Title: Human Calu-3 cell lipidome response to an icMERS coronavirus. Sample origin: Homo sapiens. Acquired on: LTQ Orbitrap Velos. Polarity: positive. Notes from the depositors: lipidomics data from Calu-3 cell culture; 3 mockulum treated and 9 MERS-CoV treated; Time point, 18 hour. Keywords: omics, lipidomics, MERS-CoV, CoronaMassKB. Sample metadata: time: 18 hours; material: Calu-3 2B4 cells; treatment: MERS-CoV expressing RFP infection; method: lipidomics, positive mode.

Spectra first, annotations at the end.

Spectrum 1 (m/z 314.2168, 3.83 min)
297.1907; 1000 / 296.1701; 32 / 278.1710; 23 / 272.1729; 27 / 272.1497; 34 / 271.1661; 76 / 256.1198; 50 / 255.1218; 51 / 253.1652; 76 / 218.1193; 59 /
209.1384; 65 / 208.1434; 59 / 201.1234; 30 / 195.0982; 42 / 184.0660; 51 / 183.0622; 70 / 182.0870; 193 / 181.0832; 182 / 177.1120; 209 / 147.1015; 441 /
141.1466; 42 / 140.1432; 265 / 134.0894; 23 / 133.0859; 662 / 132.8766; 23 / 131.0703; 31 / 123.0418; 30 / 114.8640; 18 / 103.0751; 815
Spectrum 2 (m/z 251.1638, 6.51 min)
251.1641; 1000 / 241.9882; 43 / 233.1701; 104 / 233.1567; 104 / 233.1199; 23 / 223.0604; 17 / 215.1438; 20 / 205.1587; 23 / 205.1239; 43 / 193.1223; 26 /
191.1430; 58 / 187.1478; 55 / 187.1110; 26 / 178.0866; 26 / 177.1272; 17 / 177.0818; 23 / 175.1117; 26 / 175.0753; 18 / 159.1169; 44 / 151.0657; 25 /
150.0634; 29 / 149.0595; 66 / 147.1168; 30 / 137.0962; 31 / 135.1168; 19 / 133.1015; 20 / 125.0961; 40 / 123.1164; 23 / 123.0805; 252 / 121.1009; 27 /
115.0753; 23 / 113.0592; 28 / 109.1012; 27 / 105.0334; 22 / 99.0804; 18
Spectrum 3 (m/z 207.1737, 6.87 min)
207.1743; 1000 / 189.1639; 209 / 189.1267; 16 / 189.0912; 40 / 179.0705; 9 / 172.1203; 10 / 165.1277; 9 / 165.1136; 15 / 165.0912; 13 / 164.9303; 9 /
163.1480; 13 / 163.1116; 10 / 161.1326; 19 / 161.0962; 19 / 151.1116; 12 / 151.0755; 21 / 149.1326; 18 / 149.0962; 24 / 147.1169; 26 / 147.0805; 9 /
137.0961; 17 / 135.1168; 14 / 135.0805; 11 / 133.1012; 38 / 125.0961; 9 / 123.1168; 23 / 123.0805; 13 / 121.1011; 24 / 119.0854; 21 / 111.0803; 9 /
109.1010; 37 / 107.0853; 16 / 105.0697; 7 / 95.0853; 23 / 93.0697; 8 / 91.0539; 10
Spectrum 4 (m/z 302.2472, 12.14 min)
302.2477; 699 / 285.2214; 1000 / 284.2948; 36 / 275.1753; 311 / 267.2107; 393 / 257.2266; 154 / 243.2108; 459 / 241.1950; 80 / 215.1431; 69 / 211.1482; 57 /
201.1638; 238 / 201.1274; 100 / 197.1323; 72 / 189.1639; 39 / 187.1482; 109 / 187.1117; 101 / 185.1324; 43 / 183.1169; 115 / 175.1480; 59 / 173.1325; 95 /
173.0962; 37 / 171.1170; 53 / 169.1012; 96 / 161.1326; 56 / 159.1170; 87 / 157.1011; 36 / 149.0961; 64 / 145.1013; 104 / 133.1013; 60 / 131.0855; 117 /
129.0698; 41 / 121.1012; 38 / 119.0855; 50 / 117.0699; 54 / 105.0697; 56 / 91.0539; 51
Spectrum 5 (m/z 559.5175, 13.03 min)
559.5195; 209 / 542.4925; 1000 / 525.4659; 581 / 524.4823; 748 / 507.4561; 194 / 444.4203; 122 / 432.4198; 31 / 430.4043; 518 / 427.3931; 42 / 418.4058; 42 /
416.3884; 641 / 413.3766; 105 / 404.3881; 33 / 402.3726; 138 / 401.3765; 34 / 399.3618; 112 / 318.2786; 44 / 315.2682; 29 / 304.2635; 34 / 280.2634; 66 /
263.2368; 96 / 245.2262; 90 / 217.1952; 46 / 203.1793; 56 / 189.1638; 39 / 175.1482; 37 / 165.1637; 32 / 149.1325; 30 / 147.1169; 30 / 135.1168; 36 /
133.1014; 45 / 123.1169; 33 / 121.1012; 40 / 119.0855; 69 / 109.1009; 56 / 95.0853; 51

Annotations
1 (314.2168): The ion is C13H32NO7+.
Fragment ions: 103.0751 = C5H11O2+; 133.0859 = C6H13O3+; 147.1015 = C7H15O3+; 209.1384 = C9H21O5+; 253.1652 = C11H25O6+; 297.1907 = C13H29O7+
2 (251.1638): C15H23O3+; most likely C15H22O3 as [M+H]+. No structure assigned.
Fragment ions: 99.0804 = C6H11O+; 105.0334 = C7H5O+; 109.1012 = C8H13+; 113.0592 = C6H9O2+; 115.0753 = C6H11O2+; 121.1009 = C9H13+; 123.0805 = C8H11O+; 123.1164 = C9H15+; 125.0961 = C8H13O+; 133.1015 = C10H13+; 135.1168 = C10H15+; 137.0962 = C9H13O+; 147.1168 = C11H15+; 149.0595 = C9H9O2+; 159.1169 = C12H15+; 175.1117 = C12H15O+; 177.1272 = C12H17O+; 187.1110 = C13H15O+; 187.1478 = C14H19+; 191.1430 = C13H19O+; 193.1223 = C12H17O2+; 205.1587 = C14H21O+; 215.1438 = C15H19O+; 251.1641 = C15H23O3+ (precursor)
3 (207.1737): The ion is C14H23O+.
Fragment ions: 91.0539 = C7H7+; 95.0853 = C7H11+; 107.0853 = C8H11+; 109.1010 = C8H13+; 111.0803 = C7H11O+; 119.0854 = C9H11+; 121.1011 = C9H13+; 123.0805 = C8H11O+; 123.1168 = C9H15+; 125.0961 = C8H13O+; 133.1012 = C10H13+; 135.0805 = C9H11O+; 135.1168 = C10H15+; 137.0961 = C9H13O+; 147.1169 = C11H15+; 149.0962 = C10H13O+; 149.1326 = C11H17+; 151.1116 = C10H15O+; 161.1326 = C12H17+; 163.1116 = C11H15O+; 163.1480 = C12H19+; 165.1277 = C11H17O+; 189.1639 = C14H21+; 207.1743 = C14H23O+ (precursor)
4 (302.2472): The ion is C20H32NO+.
Fragment ions: 91.0539 = C7H7+; 105.0697 = C8H9+; 117.0699 = C9H9+; 119.0855 = C9H11+; 129.0698 = C10H9+; 131.0855 = C10H11+; 133.1013 = C10H13+; 145.1013 = C11H13+; 149.0961 = C10H13O+; 159.1170 = C12H15+; 161.1326 = C12H17+; 171.1170 = C13H15+; 173.1325 = C13H17+; 175.1480 = C13H19+; 185.1324 = C14H17+; 187.1117 = C13H15O+; 187.1482 = C14H19+; 201.1274 = C14H17O+; 201.1638 = C15H21+; 215.1431 = C15H19O+; 241.1950 = C18H25+; 243.2108 = C18H27+; 257.2266 = C19H29+; 267.2107 = C20H27+; 285.2214 = C20H29O+; 302.2477 = C20H32NO+ (precursor)
5 (559.5175): Ion formula probably C36H67N2O2+.
Fragment ions: 95.0853 = C7H11+; 109.1009 = C8H13+; 119.0855 = C9H11+; 133.1014 = C10H13+; 203.1793 = C15H23+; 217.1952 = C16H25+; 245.2262 = C18H29+; 263.2368 = C18H31O+; 280.2634 = C18H34NO+; 318.2786 = C21H36NO+; 399.3618 = C28H47O+; 402.3726 = C27H48NO+; 413.3766 = C29H49O+; 416.3884 = C28H50NO+; 418.4058 = C28H52NO+; 427.3931 = C30H51O+; 430.4043 = C29H52NO+; 444.4203 = C30H54NO+; 524.4823 = C36H62NO+; 542.4925 = C36H64NO2+; 559.5195 = C36H67N2O2+ (precursor)
